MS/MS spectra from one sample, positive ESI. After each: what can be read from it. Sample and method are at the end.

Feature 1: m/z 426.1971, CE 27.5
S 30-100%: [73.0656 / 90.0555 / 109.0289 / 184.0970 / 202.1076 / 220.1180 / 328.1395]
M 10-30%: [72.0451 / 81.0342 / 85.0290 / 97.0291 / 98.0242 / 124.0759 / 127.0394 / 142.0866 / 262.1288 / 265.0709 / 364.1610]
C17H32NO11+; most likely C17H31NO11 as [M+H]+. No structure assigned. Confidence 0.98.
Peaks:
  364.1610 C15H26NO9+ (C2H6O2 lost)
  328.1395 C15H22NO7+ (C2H10O4 lost)
  262.1288 C11H20NO6+ (C6H12O5 lost)
  220.1180 C9H18NO5+
  202.1076 C9H16NO4+
  184.0970 C9H14NO3+
  142.0866 C7H12NO2+
  127.0394 C6H7O3+
  124.0759 C7H10NO+
  109.0289 C6H5O2+
  98.0242 C4H4NO2+
  97.0291 C5H5O2+
  90.0555 C3H8NO2+
  85.0290 C4H5O2+
  81.0342 C5H5O+
  73.0656 C4H9O+
  72.0451 C3H6NO+

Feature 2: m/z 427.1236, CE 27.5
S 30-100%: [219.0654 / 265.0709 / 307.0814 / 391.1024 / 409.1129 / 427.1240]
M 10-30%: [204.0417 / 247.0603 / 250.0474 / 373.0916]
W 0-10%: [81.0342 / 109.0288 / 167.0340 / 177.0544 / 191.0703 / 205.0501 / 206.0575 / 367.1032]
C19H23O11+; most likely C19H22O11 as [M+H]+. No structure assigned. Confidence 0.99.
Peaks:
  427.1240 C19H23O11+ (precursor)
  409.1129 C19H21O10+ (H2O lost)
  391.1024 C19H19O9+ (2 H2O lost)
  373.0916 C19H17O8+ (3 H2O lost)
  367.1032 C17H19O9+ (C2H4O2 lost)
  307.0814 C15H15O7+ (C4H8O4 lost)
  265.0709 C13H13O6+ (C6H10O5 lost)
  250.0474 C12H10O6+•
  247.0603 C13H11O5+ (C6H12O6 lost)
  219.0654 C12H11O4+
  205.0501 C11H9O4+
  204.0417 C11H8O4+•
  191.0703 C11H11O3+
  177.0544 C10H9O3+
  167.0340 C8H7O4+
  109.0288 C6H5O2+
  81.0342 C5H5O+

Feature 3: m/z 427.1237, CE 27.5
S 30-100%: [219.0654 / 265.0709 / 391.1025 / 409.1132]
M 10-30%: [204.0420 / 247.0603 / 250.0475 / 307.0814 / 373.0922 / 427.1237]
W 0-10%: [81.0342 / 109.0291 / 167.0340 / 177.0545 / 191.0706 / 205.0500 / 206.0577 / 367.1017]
C19H23O11+; most likely C19H22O11 as [M+H]+. No structure assigned. Confidence 0.99.
Peaks:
  427.1237 C19H23O11+ (precursor)
  409.1132 C19H21O10+ (H2O lost)
  391.1025 C19H19O9+ (2 H2O lost)
  373.0922 C19H17O8+ (3 H2O lost)
  307.0814 C15H15O7+ (C4H8O4 lost)
  265.0709 C13H13O6+ (C6H10O5 lost)
  250.0475 C12H10O6+•
  247.0603 C13H11O5+ (C6H12O6 lost)
  219.0654 C12H11O4+
  205.0500 C11H9O4+
  204.0420 C11H8O4+•
  191.0706 C11H11O3+
  177.0545 C10H9O3+
  167.0340 C8H7O4+
  109.0291 C6H5O2+
  81.0342 C5H5O+

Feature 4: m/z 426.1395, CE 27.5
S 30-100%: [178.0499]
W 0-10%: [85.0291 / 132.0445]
Ion formula C19H24NO10+; adduct and structure open. Confidence 0.97.
Peaks:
  178.0499 C9H8NO3+
  132.0445 C8H6NO+
  85.0291 C4H5O2+

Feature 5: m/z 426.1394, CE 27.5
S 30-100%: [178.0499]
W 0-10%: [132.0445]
Ion formula C19H24NO10+; adduct and structure open. Confidence 0.97.
Peaks:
  178.0499 C9H8NO3+
  132.0445 C8H6NO+

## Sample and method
Organism listed for the study: Syzygium hancei
Instrument: Q Exactive
Study: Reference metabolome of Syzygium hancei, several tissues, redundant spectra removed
